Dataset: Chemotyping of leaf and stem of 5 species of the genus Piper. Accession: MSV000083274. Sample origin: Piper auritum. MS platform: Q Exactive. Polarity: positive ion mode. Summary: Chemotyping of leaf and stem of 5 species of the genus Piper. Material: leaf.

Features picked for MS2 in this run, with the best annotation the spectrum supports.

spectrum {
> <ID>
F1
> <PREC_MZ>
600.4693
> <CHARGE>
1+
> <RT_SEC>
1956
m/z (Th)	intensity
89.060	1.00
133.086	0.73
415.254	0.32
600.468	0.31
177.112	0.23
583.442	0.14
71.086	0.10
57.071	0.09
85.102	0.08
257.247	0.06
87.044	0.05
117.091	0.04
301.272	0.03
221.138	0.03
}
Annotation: [M+NH4]+ of Polidocanol (C30H62O10); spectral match. CCCCCCCCCCCCOCCOCCOCCOCCOCCOCCOCCOCCOCCO Chain, branch and double-bond positions are not determined.
Peak assignments: 57.071 C4H9+; 71.086 C5H11+; 85.102 C6H13+; 89.060 C4H9O2+; 117.091 C6H13O2+; 133.086 C6H13O3+; 177.112 C8H17O4+; 257.247 C16H33O2+; 583.442 C30H63O10+ (loss of NH3); 600.468 C30H66NO10+ precursor

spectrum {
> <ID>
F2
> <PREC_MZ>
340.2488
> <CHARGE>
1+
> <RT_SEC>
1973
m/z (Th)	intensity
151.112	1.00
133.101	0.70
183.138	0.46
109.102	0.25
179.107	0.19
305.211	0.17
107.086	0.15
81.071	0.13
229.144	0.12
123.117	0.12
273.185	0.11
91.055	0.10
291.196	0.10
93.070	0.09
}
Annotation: Ion formula C19H34NO4+; adduct and structure open.
Peak assignments: 81.071 C6H9+; 91.055 C7H7+; 93.070 C7H9+; 107.086 C8H11+; 109.102 C8H13+; 123.117 C9H15+; 133.101 C10H13+; 151.112 C10H15O+; 179.107 C11H15O2+; 183.138 C11H19O2+; 229.144 C12H21O4+; 273.185 C18H25O2+ (loss of CH9NO2); 291.196 C18H27O3+ (loss of CH7NO); 305.211 C19H29O3+ (loss of H2O + NH3)

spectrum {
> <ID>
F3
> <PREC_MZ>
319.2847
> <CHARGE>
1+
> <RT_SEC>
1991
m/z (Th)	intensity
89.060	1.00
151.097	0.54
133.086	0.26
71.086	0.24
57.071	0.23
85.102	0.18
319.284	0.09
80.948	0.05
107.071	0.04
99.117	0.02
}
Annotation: Triethylene Glycol Monododecyl Ether, C18H38O4, [M+H]+, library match (level 2). SMILES CCCCCCCCCCCCOCCOCCOCCO The spectrum does not place double bonds or branches.
Peak assignments: 57.071 C4H9+; 71.086 C5H11+; 85.102 C6H13+; 99.117 C7H15+; 107.071 C4H11O3+; 151.097 C6H15O4+; 319.284 C18H39O4+ precursor

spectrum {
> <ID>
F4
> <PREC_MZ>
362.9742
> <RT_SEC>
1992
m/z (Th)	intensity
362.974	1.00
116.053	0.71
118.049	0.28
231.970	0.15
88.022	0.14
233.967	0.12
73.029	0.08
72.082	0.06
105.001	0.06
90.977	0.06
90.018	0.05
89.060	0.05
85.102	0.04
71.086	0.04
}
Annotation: No confident match or formula.

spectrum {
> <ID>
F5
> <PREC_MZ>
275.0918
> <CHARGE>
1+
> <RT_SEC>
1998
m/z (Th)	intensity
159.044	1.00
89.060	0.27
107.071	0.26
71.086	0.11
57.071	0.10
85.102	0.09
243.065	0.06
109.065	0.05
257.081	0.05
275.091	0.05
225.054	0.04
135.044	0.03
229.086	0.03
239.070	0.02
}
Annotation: [M+H]+ of C15H14O5. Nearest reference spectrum methysticin, COC1=CC(=O)OC(C=Cc2ccc3c(c2)OCO3)C1; the fit is partial, so an isomer is as likely.
Peak assignments: 109.065 C7H9O+; 159.044 C10H7O2+; 225.054 C14H9O3+ (loss of CH6O2); 229.086 C14H13O3+ (loss of CH2O2); 239.070 C15H11O3+ (loss of 2 H2O); 243.065 C14H11O4+ (loss of CH4O); 257.081 C15H13O4+ (loss of H2O); 275.091 C15H15O5+ precursor
